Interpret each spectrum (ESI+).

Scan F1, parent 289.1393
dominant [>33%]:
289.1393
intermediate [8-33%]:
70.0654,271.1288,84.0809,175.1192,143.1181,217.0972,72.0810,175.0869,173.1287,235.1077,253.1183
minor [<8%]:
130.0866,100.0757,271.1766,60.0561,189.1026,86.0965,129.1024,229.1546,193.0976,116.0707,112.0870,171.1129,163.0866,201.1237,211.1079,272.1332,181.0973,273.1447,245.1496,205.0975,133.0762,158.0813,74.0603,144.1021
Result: Likely formula C12H20N2O6 ([M+H]+, ion C12H21N2O6+). Class: Diazines. Retention 0.3 min.
Peak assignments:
- 70.0654: C4H8N+
- 72.0810: C4H10N+
- 74.0603: C3H8NO+
- 84.0809: C5H10N+
- 86.0965: C5H12N+
- 100.0757: C5H10NO+ (loss of C7H11NO5)
- 116.0707: C5H10NO2+ (loss of C7H11NO4)
- 129.1024: C6H13N2O+ (loss of C6H8O5)
- 130.0866: C6H12NO2+ (loss of C6H9NO4)
- 133.0762: C8H9N2+ (loss of C4H12O6)
- 143.1181: C7H15N2O+ (loss of C5H6O5)
- 144.1021: C7H14NO2+ (loss of C5H7NO4)
- 158.0813: C7H12NO3+ (loss of C5H9NO3)
- 163.0866: C9H11N2O+ (loss of C3H10O5)
- 171.1129: C8H15N2O2+ (loss of C4H6O4)
- 173.1287: C8H17N2O2+ (loss of C4H4O4)
- 175.0869: C10H11N2O+ (loss of C2H10O5)
- 181.0973: C9H13N2O2+ (loss of C3H8O4)
- 189.1026: C11H13N2O+ (loss of CH8O5)
- 193.0976: C10H13N2O2+ (loss of C2H8O4)
- 201.1237: C9H17N2O3+ (loss of C3H4O3)
- 205.0975: C11H13N2O2+ (loss of CH8O4)
- 211.1079: C10H15N2O3+ (loss of C2H6O3)
- 217.0972: C12H13N2O2+ (loss of H8O4)
- 235.1077: C12H15N2O3+ (loss of 3 H2O)
- 245.1496: C11H21N2O4+ (loss of CO2)
- 253.1183: C12H17N2O4+ (loss of 2 H2O)
- 271.1288: C12H19N2O5+ (loss of H2O)
- 289.1393: C12H21N2O6+ precursor
Structure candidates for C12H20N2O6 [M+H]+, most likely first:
- 4-[6-(2,3,4-trihydroxybutyl)pyrazin-2-yl]butane-1,2,3-triol, OCC(O)C(O)Cc1cncc(CC(O)C(O)CO)n1: 0.10
- 4-[5-(2,3,4-trihydroxybutyl)pyrazin-2-yl]butane-1,2,3-triol, OCC(O)C(O)Cc1cnc(CC(O)C(O)CO)cn1 (in silico): 0.05
- 1-[5-(3,4-dihydroxybutyl)pyrazin-2-yl]butane-1,2,3,4-tetrol, OCC(O)CCc1cnc(C(O)C(O)C(O)CO)cn1: 0.05
- OCC(O)CC(O)c1cnc(CC(O)C(O)CO)cn1: 0.04
- not listed: 0.76

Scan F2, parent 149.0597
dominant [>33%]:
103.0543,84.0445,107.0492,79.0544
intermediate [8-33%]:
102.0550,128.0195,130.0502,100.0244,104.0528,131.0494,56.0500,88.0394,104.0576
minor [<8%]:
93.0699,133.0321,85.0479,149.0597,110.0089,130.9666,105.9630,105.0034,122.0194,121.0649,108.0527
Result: Likely formula C9H8O2 ([M+H]+, ion C9H9O2+). Retention 0.5 min.
Peak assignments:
- 79.0544: C6H7+ (loss of C3H2O2)
- 93.0699: C7H9+ (loss of C2O2)
- 103.0543: C8H7+ (loss of CH2O2)
- 107.0492: C7H7O+ (loss of C2H2O)
- 121.0649: C8H9O+ (loss of CO)
- 131.0494: C9H7O+ (loss of H2O)
- 149.0597: C9H9O2+ precursor

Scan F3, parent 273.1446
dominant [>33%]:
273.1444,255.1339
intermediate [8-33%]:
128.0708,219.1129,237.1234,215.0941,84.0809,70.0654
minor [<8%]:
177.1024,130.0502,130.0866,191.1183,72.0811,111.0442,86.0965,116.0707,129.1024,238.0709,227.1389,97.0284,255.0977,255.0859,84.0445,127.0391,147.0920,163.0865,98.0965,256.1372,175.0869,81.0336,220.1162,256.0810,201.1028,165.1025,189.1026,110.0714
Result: Likely formula C12H20N2O5 ([M+H]+, ion C12H21N2O5+). Class: Diazines. Retention 0.4 min.
Peak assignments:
- 70.0654: C4H8N+
- 72.0811: C4H10N+
- 81.0336: C5H5O+ (loss of C7H16N2O4)
- 84.0445: C4H6NO+ (loss of C8H15NO4)
- 84.0809: C5H10N+ (loss of C7H11NO5)
- 86.0965: C5H12N+ (loss of C7H9NO5)
- 97.0284: C5H5O2+ (loss of C7H16N2O3)
- 98.0965: C6H12N+ (loss of C6H9NO5)
- 111.0442: C6H7O2+ (loss of C6H14N2O3)
- 116.0707: C5H10NO2+ (loss of C7H11NO3)
- 127.0391: C6H7O3+ (loss of C6H14N2O2)
- 128.0708: C6H10NO2+ (loss of C6H11NO3)
- 129.1024: C6H13N2O+ (loss of C6H8O4)
- 130.0502: C5H8NO3+ (loss of C7H13NO2)
- 130.0866: C6H12NO2+ (loss of C6H9NO3)
- 147.0920: C9H11N2+ (loss of C3H10O5)
- 163.0865: C9H11N2O+ (loss of C3H10O4)
- 165.1025: C9H13N2O+ (loss of C3H8O4)
- 175.0869: C10H11N2O+ (loss of C2H10O4)
- 177.1024: C10H13N2O+ (loss of C2H8O4)
- 189.1026: C11H13N2O+ (loss of CH8O4)
- 191.1183: C11H15N2O+ (loss of CH6O4)
- 201.1028: C12H13N2O+ (loss of H8O4)
- 219.1129: C12H15N2O2+ (loss of 3 H2O)
- 227.1389: C11H19N2O3+ (loss of CH2O2)
- 237.1234: C12H17N2O3+ (loss of 2 H2O)
- 255.1339: C12H19N2O4+ (loss of H2O)
- 273.1444: C12H21N2O5+ precursor
Structure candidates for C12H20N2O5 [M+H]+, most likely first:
- 4-[5-(3,4-dihydroxybutyl)pyrazin-2-yl]butane-1,2,3-triol, OCC(O)CCc1cnc(CC(O)C(O)CO)cn1: 0.06
- 1-[6-(4-hydroxybutyl)pyrazin-2-yl]butane-1,2,3,4-tetrol, OCCCCc1cncc(C(O)C(O)C(O)CO)n1: 0.05
- not listed: 0.89

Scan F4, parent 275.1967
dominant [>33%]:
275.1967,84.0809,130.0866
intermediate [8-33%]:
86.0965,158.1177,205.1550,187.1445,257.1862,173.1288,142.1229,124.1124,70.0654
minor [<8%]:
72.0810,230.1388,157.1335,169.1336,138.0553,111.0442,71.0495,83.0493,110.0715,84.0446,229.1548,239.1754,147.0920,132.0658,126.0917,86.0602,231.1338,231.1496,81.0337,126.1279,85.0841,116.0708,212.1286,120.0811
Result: Likely formula C13H26N2O4 ([M+H]+, ion C13H27N2O4+). Class: Carboxylic acids and derivatives. Retention 0.5 min.
Peak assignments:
- 70.0654: C4H8N+
- 71.0495: C4H7O+
- 72.0810: C4H10N+
- 81.0337: C5H5O+ (loss of C8H22N2O3)
- 83.0493: C5H7O+ (loss of C8H20N2O3)
- 84.0446: C4H6NO+ (loss of C9H21NO3)
- 84.0809: C5H10N+ (loss of C8H17NO4)
- 86.0602: C4H8NO+ (loss of C9H19NO3)
- 86.0965: C5H12N+ (loss of C8H15NO4)
- 111.0442: C6H7O2+ (loss of C7H20N2O2)
- 116.0708: C5H10NO2+ (loss of C8H17NO2)
- 120.0811: C8H10N+ (loss of C5H17NO4)
- 124.1124: C8H14N+ (loss of C5H13NO4)
- 126.0917: C7H12NO+ (loss of C6H15NO3)
- 126.1279: C8H16N+ (loss of C5H11NO4)
- 130.0866: C6H12NO2+ (loss of C7H15NO2)
- 132.0658: C5H10NO3+ (loss of C8H17NO)
- 138.0553: C7H8NO2+ (loss of C6H19NO2)
- 142.1229: C8H16NO+ (loss of C5H11NO3)
- 147.0920: C9H11N2+ (loss of C4H16O4)
- 157.1335: C8H17N2O+ (loss of C5H10O3)
- 158.1177: C8H16NO2+ (loss of C5H11NO2)
- 169.1336: C9H17N2O+ (loss of C4H10O3)
- 173.1288: C8H17N2O2+ (loss of C5H10O2)
- 187.1445: C9H19N2O2+ (loss of C4H8O2)
- 205.1550: C9H21N2O3+ (loss of C4H6O)
- 212.1286: C11H18NO3+ (loss of C2H9NO)
- 229.1548: C11H21N2O3+ (loss of C2H6O)
- 230.1388: C11H20NO4+ (loss of C2H7N)
- 231.1338: C10H19N2O4+ (loss of C3H8)
- 239.1754: C13H23N2O2+ (loss of 2 H2O)
- 257.1862: C13H25N2O3+ (loss of H2O)
- 275.1967: C13H27N2O4+ precursor
Structure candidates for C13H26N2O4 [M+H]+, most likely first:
- CCCC(=O)NC(CCCCNCC(C)O)C(=O)O (in silico): 0.13
- not listed: 0.87

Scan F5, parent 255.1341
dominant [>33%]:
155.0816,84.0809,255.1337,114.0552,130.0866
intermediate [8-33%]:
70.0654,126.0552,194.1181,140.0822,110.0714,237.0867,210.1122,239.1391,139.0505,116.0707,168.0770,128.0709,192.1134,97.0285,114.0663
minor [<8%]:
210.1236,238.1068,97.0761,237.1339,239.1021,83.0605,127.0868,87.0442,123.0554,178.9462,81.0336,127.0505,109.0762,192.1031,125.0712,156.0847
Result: Likely formula C12H18N2O4 ([M+H]+, ion C12H19N2O4+). Class: Carboxylic acids and derivatives. Retention 0.3 min.
Peak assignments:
- 70.0654: C4H8N+ (loss of C8H11NO4)
- 81.0336: C5H5O+ (loss of C7H14N2O3)
- 83.0605: C4H7N2+ (loss of C8H12O4)
- 84.0809: C5H10N+ (loss of C7H9NO4)
- 87.0442: C4H7O2+ (loss of C8H12N2O2)
- 97.0285: C5H5O2+ (loss of C7H14N2O2)
- 97.0761: C5H9N2+ (loss of C7H10O4)
- 109.0762: C6H9N2+ (loss of C6H10O4)
- 114.0552: C5H8NO2+ (loss of C7H11NO2)
- 116.0707: C5H10NO2+ (loss of C7H9NO2)
- 123.0554: C6H7N2O+ (loss of C6H12O3)
- 125.0712: C6H9N2O+ (loss of C6H10O3)
- 126.0552: C6H8NO2+ (loss of C6H11NO2)
- 127.0505: C5H7N2O2+ (loss of C7H12O2)
- 127.0868: C6H11N2O+ (loss of C6H8O3)
- 128.0709: C6H10NO2+ (loss of C6H9NO2)
- 130.0866: C6H12NO2+ (loss of C6H7NO2)
- 139.0505: C6H7N2O2+ (loss of C6H12O2)
- 155.0816: C7H11N2O2+ (loss of C5H8O2)
- 192.1031: C11H14NO2+ (loss of CH5NO2)
- 194.1181: C11H16NO2+ (loss of CH3NO2)
- 210.1122: C11H16NO3+ (loss of CH3NO)
- 238.1068: C12H16NO4+ (loss of NH3)
- 239.1021: C11H15N2O4+ (loss of CH4)
- 255.1337: C12H19N2O4+ precursor
Structure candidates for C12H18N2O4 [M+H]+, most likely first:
- Pyridosine, Cc1cc(=O)c(O)cn1CCCCC(N)C(=O)O: 0.11
- Furosine, NC(CCCCNCC(=O)c1ccco1)C(=O)O: 0.06
- not listed: 0.83

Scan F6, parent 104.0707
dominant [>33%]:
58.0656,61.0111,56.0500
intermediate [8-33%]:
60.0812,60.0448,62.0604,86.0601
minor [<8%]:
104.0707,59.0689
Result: Likely formula C4H9NO2 ([M+H]+, ion C4H10NO2+). Retention 0.3 min.
Peak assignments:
- 56.0500: C3H6N+ (loss of CH4O2)
- 58.0656: C3H8N+ (loss of CH2O2)
- 60.0448: C2H6NO+ (loss of C2H4O)
- 60.0812: C3H10N+ (loss of CO2)
- 62.0604: C2H8NO+ (loss of C2H2O)
- 86.0601: C4H8NO+ (loss of H2O)
- 104.0707: C4H10NO2+ precursor
Structure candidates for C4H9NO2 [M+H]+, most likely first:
- 2-aminobutyric acid, CCC(N)C(=O)O: 0.10
- N-Ethylglycine, CCNCC(=O)O: 0.03
- Dimethylglycine, CN(C)CC(=O)O: 0.03
- not listed: 0.84

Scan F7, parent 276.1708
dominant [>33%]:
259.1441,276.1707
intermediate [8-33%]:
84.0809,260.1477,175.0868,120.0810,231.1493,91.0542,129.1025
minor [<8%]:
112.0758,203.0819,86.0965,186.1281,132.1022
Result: The ion is C15H22N3O2+. Class: Carboxylic acids and derivatives. Retention 0.6 min.
Peak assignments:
- 84.0809: C5H10N+ (loss of C10H12N2O2)
- 86.0965: C5H12N+ (loss of C10H10N2O2)
- 91.0542: C7H7+ (loss of C8H15N3O2)
- 112.0758: C6H10NO+ (loss of C9H12N2O)
- 120.0810: C8H10N+ (loss of C7H12N2O2)
- 129.1025: C6H13N2O+ (loss of C9H9NO)
- 132.1022: C6H14NO2+ (loss of C9H8N2)
- 175.0868: C10H11N2O+ (loss of C5H11NO)
- 186.1281: C13H16N+ (loss of C2H6N2O2)
- 203.0819: C11H11N2O2+ (loss of C4H11N)
- 231.1493: C14H19N2O+ (loss of CH3NO)
- 259.1441: C15H19N2O2+ (loss of NH3)
- 276.1707: C15H22N3O2+ precursor
Structure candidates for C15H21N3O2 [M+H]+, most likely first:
- 3-(4-aminobutyl)-6-benzylpiperazine-2,5-dione, NCCCCC1NC(=O)C(Cc2ccccc2)NC1=O: 0.41
- not listed: 0.59

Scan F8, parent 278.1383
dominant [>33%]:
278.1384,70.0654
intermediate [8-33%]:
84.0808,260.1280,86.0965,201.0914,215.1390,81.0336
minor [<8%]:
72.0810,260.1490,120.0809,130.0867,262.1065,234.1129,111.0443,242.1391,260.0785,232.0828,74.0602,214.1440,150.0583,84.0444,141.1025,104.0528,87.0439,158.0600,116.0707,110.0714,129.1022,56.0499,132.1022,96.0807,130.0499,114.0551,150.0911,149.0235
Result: Ion formula probably C15H20NO4+. Retention 0.5 min.
Peak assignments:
- 56.0499: C3H6N+
- 70.0654: C4H8N+
- 72.0810: C4H10N+
- 74.0602: C3H8NO+
- 81.0336: C5H5O+ (loss of C10H15NO3)
- 84.0444: C4H6NO+ (loss of C11H14O3)
- 84.0808: C5H10N+ (loss of C10H10O4)
- 86.0965: C5H12N+ (loss of C10H8O4)
- 87.0439: C4H7O2+ (loss of C11H13NO2)
- 96.0807: C6H10N+ (loss of C9H10O4)
- 111.0443: C6H7O2+ (loss of C9H13NO2)
- 114.0551: C5H8NO2+ (loss of C10H12O2)
- 116.0707: C5H10NO2+ (loss of C10H10O2)
- 120.0809: C8H10N+ (loss of C7H10O4)
- 130.0499: C5H8NO3+ (loss of C10H12O)
- 130.0867: C6H12NO2+ (loss of C9H8O2)
- 132.1022: C6H14NO2+ (loss of C9H6O2)
- 149.0235: C8H5O3+ (loss of C7H15NO)
- 150.0911: C9H12NO+ (loss of C6H8O3)
- 158.0600: C10H8NO+ (loss of C5H12O3)
- 201.0914: C13H13O2+ (loss of C2H7NO2)
- 234.1129: C13H16NO3+ (loss of C2H4O)
- 260.1280: C15H18NO3+ (loss of H2O)
- 278.1384: C15H20NO4+ precursor

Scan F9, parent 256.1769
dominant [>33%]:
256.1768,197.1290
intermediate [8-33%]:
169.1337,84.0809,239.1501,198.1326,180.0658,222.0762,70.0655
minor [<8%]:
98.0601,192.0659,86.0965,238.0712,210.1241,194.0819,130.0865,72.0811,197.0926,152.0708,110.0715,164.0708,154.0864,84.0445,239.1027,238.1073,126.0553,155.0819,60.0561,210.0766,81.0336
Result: Likely formula C11H21N5O2 ([M+H]+, ion C11H22N5O2+). Class: Carboxylic acids and derivatives. Retention 0.4 min.
Peak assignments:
- 70.0655: C4H8N+ (loss of C7H14N4O2)
- 72.0811: C4H10N+ (loss of C7H12N4O2)
- 81.0336: C5H5O+ (loss of C6H17N5O)
- 84.0445: C4H6NO+ (loss of C7H16N4O)
- 84.0809: C5H10N+ (loss of C6H12N4O2)
- 86.0965: C5H12N+ (loss of C6H10N4O2)
- 98.0601: C5H8NO+ (loss of C6H14N4O)
- 110.0715: C5H8N3+ (loss of C6H14N2O2)
- 126.0553: C6H8NO2+ (loss of C5H14N4)
- 130.0865: C6H12NO2+ (loss of C5H10N4)
- 152.0708: C8H10NO2+ (loss of C3H12N4)
- 154.0864: C8H12NO2+ (loss of C3H10N4)
- 155.0819: C7H11N2O2+ (loss of C4H11N3)
- 169.1337: C9H17N2O+ (loss of C2H5N3O)
- 197.1290: C10H17N2O2+ (loss of CH5N3)
- 210.1241: C10H16N3O2+ (loss of CH6N2)
- 239.1501: C11H19N4O2+ (loss of NH3)
- 256.1768: C11H22N5O2+ precursor
Structure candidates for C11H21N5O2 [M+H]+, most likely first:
- CC(C)C1NC(=O)C(CCCNC(=N)N)NC1=O (in silico): 0.18
- not listed: 0.82

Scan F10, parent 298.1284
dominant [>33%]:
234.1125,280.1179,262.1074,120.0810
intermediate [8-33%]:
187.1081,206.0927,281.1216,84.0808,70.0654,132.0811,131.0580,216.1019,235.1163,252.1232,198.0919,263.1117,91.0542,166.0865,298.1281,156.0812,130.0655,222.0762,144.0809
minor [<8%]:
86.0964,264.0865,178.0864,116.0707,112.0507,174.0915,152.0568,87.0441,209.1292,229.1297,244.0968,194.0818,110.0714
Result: Likely formula C14H19NO6 ([M+H]+, ion C14H20NO6+). Class: Carboxylic acids and derivatives. Retention 0.6 min.
Peak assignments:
- 70.0654: C4H8N+
- 84.0808: C5H10N+
- 86.0964: C5H12N+
- 87.0441: C4H7O2+
- 91.0542: C7H7+
- 116.0707: C5H10NO2+ (loss of C9H10O4)
- 120.0810: C8H10N+ (loss of C6H10O6)
- 130.0655: C9H8N+ (loss of C5H12O6)
- 132.0811: C9H10N+ (loss of C5H10O6)
- 144.0809: C10H10N+ (loss of C4H10O6)
- 156.0812: C11H10N+ (loss of C3H10O6)
- 166.0865: C9H12NO2+ (loss of C5H8O4)
- 174.0915: C11H12NO+ (loss of C3H8O5)
- 178.0864: C10H12NO2+ (loss of C4H8O4)
- 194.0818: C10H12NO3+ (loss of C4H8O3)
- 198.0919: C13H12NO+ (loss of CH8O5)
- 216.1019: C13H14NO2+ (loss of CH6O4)
- 222.0762: C11H12NO4+ (loss of C3H8O2)
- 234.1125: C13H16NO3+ (loss of CH2O2 + H2O)
- 244.0968: C14H14NO3+ (loss of 3 H2O)
- 252.1232: C13H18NO4+ (loss of CH2O2)
- 262.1074: C14H16NO4+ (loss of 2 H2O)
- 264.0865: C13H14NO5+ (loss of CH6O)
- 280.1179: C14H18NO5+ (loss of H2O)
- 298.1281: C14H20NO6+ precursor
Structure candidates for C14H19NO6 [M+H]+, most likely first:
- O=C(O)C(Cc1ccccc1)NCC1(O)OCC(O)C1O: 0.24
- O=C(O)C(Cc1ccccc1)NCC(=O)C(O)C(O)CO: 0.19
- not listed: 0.57

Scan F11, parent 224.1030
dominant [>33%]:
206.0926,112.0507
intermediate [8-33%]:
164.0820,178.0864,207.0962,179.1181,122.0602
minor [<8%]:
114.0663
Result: Likely formula C10H13N3O3 ([M+H]+, ion C10H14N3O3+). Retention 0.4 min.
Peak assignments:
- 112.0507: C4H6N3O+ (loss of C6H8O2)
- 114.0663: C4H8N3O+ (loss of C6H6O2)
- 122.0602: C7H8NO+ (loss of C3H6N2O2)
- 164.0820: C8H10N3O+ (loss of C2H4O2)
- 206.0926: C10H12N3O2+ (loss of H2O)

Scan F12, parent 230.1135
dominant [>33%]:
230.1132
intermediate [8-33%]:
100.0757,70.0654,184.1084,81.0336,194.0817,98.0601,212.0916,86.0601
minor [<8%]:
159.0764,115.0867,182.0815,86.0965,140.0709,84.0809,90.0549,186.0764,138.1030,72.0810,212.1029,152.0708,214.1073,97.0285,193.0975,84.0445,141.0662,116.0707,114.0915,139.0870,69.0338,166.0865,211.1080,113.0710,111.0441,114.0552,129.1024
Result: Likely formula C9H15N3O4 ([M+H]+, ion C9H16N3O4+). Retention 0.4 min.
Peak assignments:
- 69.0338: C4H5O+ (loss of C5H11N3O3)
- 70.0654: C4H8N+ (loss of C5H8N2O4)
- 72.0810: C4H10N+ (loss of C5H6N2O4)
- 81.0336: C5H5O+ (loss of C4H11N3O3)
- 84.0445: C4H6NO+ (loss of C5H10N2O3)
- 84.0809: C5H10N+ (loss of C4H6N2O4)
- 86.0601: C4H8NO+ (loss of C5H8N2O3)
- 86.0965: C5H12N+ (loss of C4H4N2O4)
- 90.0549: C3H8NO2+ (loss of C6H8N2O2)
- 97.0285: C5H5O2+ (loss of C4H11N3O2)
- 98.0601: C5H8NO+ (loss of C4H8N2O3)
- 100.0757: C5H10NO+ (loss of C4H6N2O3)
- 111.0441: C6H7O2+ (loss of C3H9N3O2)
- 113.0710: C5H9N2O+ (loss of C4H7NO3)
- 114.0552: C5H8NO2+ (loss of C4H8N2O2)
- 114.0915: C6H12NO+ (loss of C3H4N2O3)
- 115.0867: C5H11N2O+ (loss of C4H5NO3)
- 116.0707: C5H10NO2+ (loss of C4H6N2O2)
- 129.1024: C6H13N2O+ (loss of C3H3NO3)
- 138.1030: C7H12N3+ (loss of C2H4O4)
- 139.0870: C7H11N2O+ (loss of C2H5NO3)
- 140.0709: C7H10NO2+ (loss of C2H6N2O2)
- 141.0662: C6H9N2O2+ (loss of C3H7NO2)
- 152.0708: C8H10NO2+ (loss of CH6N2O2)
- 159.0764: C6H11N2O3+ (loss of C3H5NO)
- 184.1084: C8H14N3O2+ (loss of CH2O2)
- 186.0764: C8H12NO4+ (loss of CH4N2)
- 212.1029: C9H14N3O3+ (loss of H2O)
- 230.1132: C9H16N3O4+ precursor

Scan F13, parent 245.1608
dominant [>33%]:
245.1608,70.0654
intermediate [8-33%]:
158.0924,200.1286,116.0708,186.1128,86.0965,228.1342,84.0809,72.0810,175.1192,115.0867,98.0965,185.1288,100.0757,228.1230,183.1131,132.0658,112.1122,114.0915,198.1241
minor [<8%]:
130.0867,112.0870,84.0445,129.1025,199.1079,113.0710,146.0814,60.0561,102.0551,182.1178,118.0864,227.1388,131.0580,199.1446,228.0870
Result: Likely formula C10H20N4O3 ([M+H]+, ion C10H21N4O3+). Class: Carboxylic acids and derivatives. Retention 0.4 min.
Peak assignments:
- 70.0654: C4H8N+ (loss of C6H13N3O3)
- 72.0810: C4H10N+ (loss of C6H11N3O3)
- 84.0445: C4H6NO+ (loss of C6H15N3O2)
- 84.0809: C5H10N+ (loss of C5H11N3O3)
- 86.0965: C5H12N+ (loss of C5H9N3O3)
- 98.0965: C6H12N+ (loss of C4H9N3O3)
- 100.0757: C5H10NO+ (loss of C5H11N3O2)
- 102.0551: C4H8NO2+ (loss of C6H13N3O)
- 112.0870: C5H10N3+ (loss of C5H11NO3)
- 112.1122: C7H14N+ (loss of C3H7N3O3)
- 113.0710: C5H9N2O+ (loss of C5H12N2O2)
- 114.0915: C6H12NO+ (loss of C4H9N3O2)
- 115.0867: C5H11N2O+ (loss of C5H10N2O2)
- 116.0708: C5H10NO2+ (loss of C5H11N3O)
- 118.0864: C5H12NO2+ (loss of C5H9N3O)
- 129.1025: C6H13N2O+ (loss of C4H8N2O2)
- 130.0867: C6H12NO2+ (loss of C4H9N3O)
- 132.0658: C5H10NO3+ (loss of C5H11N3)
- 146.0814: C6H12NO3+ (loss of C4H9N3)
- 158.0924: C6H12N3O2+ (loss of C4H9NO)
- 175.1192: C6H15N4O2+ (loss of C4H6O)
- 183.1131: C9H15N2O2+ (loss of CH6N2O)
- 185.1288: C9H17N2O2+ (loss of CH4N2O)
- 186.1128: C9H16NO3+ (loss of CH5N3)
- 198.1241: C9H16N3O2+ (loss of CH5NO)
- 199.1079: C9H15N2O3+ (loss of CH6N2)
- 228.1342: C10H18N3O3+ (loss of NH3)
- 245.1608: C10H21N4O3+ precursor
Structure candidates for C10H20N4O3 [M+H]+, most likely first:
- C4:0 N-Acyl Arginine, CCCC(=O)NC(CCCNC(=N)N)C(=O)O (in silico): 0.07
- CC(C)C(=O)NC(CCCNC(=N)N)C(=O)O (in silico): 0.04
- not listed: 0.89

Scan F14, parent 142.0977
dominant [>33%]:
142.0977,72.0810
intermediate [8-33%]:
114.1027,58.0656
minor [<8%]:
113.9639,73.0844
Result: The ion is C6H12N3O+. Retention 0.3 min.
Peak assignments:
- 58.0656: C3H8N+ (loss of C3H4N2O)
- 72.0810: C4H10N+ (loss of C2H2N2O)
- 114.1027: C5H12N3+ (loss of CO)
- 142.0977: C6H12N3O+ precursor
Structure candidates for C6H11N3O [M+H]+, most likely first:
- 2-imino-1,5,5-trimethylimidazolidin-4-one, CN1C(=N)NC(=O)C1(C)C: 0.31
- not listed: 0.69

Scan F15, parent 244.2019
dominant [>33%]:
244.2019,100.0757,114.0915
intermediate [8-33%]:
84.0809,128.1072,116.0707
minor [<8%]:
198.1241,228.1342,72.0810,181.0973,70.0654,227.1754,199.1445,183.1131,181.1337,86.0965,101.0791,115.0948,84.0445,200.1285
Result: The ion is C12H26N3O2+. Class: Carboxylic acids and derivatives. Retention 0.4 min.
Peak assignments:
- 70.0654: C4H8N+ (loss of C8H18N2O2)
- 72.0810: C4H10N+ (loss of C8H16N2O2)
- 84.0445: C4H6NO+ (loss of C8H20N2O)
- 84.0809: C5H10N+ (loss of C7H16N2O2)
- 86.0965: C5H12N+ (loss of C7H14N2O2)
- 100.0757: C5H10NO+ (loss of C7H16N2O)
- 114.0915: C6H12NO+ (loss of C6H14N2O)
- 116.0707: C5H10NO2+ (loss of C7H16N2)
- 128.1072: C7H14NO+ (loss of C5H12N2O)
- 181.1337: C10H17N2O+ (loss of C2H9NO)
- 199.1445: C10H19N2O2+ (loss of C2H7N)
- 227.1754: C12H23N2O2+ (loss of NH3)
- 244.2019: C12H26N3O2+ precursor

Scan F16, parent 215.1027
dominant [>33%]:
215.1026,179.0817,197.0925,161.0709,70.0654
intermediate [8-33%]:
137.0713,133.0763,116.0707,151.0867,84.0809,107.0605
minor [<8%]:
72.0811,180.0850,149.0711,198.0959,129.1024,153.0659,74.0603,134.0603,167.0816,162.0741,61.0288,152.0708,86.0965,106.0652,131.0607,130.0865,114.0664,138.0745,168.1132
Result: Likely formula C9H14N2O4 ([M+H]+, ion C9H15N2O4+). Retention 0.3 min.
Peak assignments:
- 61.0288: C2H5O2+ (loss of C7H10N2O2)
- 70.0654: C4H8N+ (loss of C5H7NO4)
- 72.0811: C4H10N+ (loss of C5H5NO4)
- 74.0603: C3H8NO+ (loss of C6H7NO3)
- 84.0809: C5H10N+ (loss of C4H5NO4)
- 86.0965: C5H12N+ (loss of C4H3NO4)
- 106.0652: C7H8N+ (loss of C2H7NO4)
- 107.0605: C6H7N2+ (loss of C3H8O4)
- 116.0707: C5H10NO2+ (loss of C4H5NO2)
- 129.1024: C6H13N2O+ (loss of C3H2O3)
- 130.0865: C6H12NO2+ (loss of C3H3NO2)
- 131.0607: C8H7N2+ (loss of CH8O4)
- 133.0763: C8H9N2+ (loss of CH6O4)
- 134.0603: C8H8NO+ (loss of CH7NO3)
- 137.0713: C7H9N2O+ (loss of C2H6O3)
- 149.0711: C8H9N2O+ (loss of CH6O3)
- 151.0867: C8H11N2O+ (loss of CH2O2 + H2O)
- 152.0708: C8H10NO2+ (loss of CH5NO2)
- 153.0659: C7H9N2O2+ (loss of C2H6O2)
- 161.0709: C9H9N2O+ (loss of 3 H2O)
- 167.0816: C8H11N2O2+ (loss of CH4O2)
- 179.0817: C9H11N2O2+ (loss of 2 H2O)
- 197.0925: C9H13N2O3+ (loss of H2O)
- 215.1026: C9H15N2O4+ precursor

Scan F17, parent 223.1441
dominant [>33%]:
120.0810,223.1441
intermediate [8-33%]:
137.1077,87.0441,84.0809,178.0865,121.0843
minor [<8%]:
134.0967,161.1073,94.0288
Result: The ion is C12H19N2O2+. Retention 0.6 min.
Peak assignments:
- 84.0809: C5H10N+ (loss of C7H9NO2)
- 87.0441: C4H7O2+ (loss of C8H12N2)
- 94.0288: C5H4NO+ (loss of C7H15NO)
- 120.0810: C8H10N+ (loss of C4H9NO2)
- 134.0967: C9H12N+ (loss of C3H7NO2)
- 137.1077: C8H13N2+ (loss of C4H6O2)
- 161.1073: C10H13N2+ (loss of C2H6O2)
- 178.0865: C10H12NO2+ (loss of C2H7N)
- 223.1441: C12H19N2O2+ precursor

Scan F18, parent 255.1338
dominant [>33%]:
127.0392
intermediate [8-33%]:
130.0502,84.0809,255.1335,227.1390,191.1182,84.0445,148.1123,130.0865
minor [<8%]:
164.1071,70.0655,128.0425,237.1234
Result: The ion is C12H19N2O4+. Retention 0.7 min.
Peak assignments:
- 70.0655: C4H8N+ (loss of C8H11NO4)
- 84.0445: C4H6NO+ (loss of C8H13NO3)
- 84.0809: C5H10N+ (loss of C7H9NO4)
- 127.0392: C6H7O3+ (loss of C6H12N2O)
- 130.0502: C5H8NO3+ (loss of C7H11NO)
- 130.0865: C6H12NO2+ (loss of C6H7NO2)
- 148.1123: C10H14N+ (loss of C2H5NO4)
- 164.1071: C10H14NO+ (loss of C2H5NO3)
- 191.1182: C11H15N2O+ (loss of CH2O2 + H2O)
- 227.1390: C11H19N2O3+ (loss of CO)
- 237.1234: C12H17N2O3+ (loss of H2O)
- 255.1335: C12H19N2O4+ precursor

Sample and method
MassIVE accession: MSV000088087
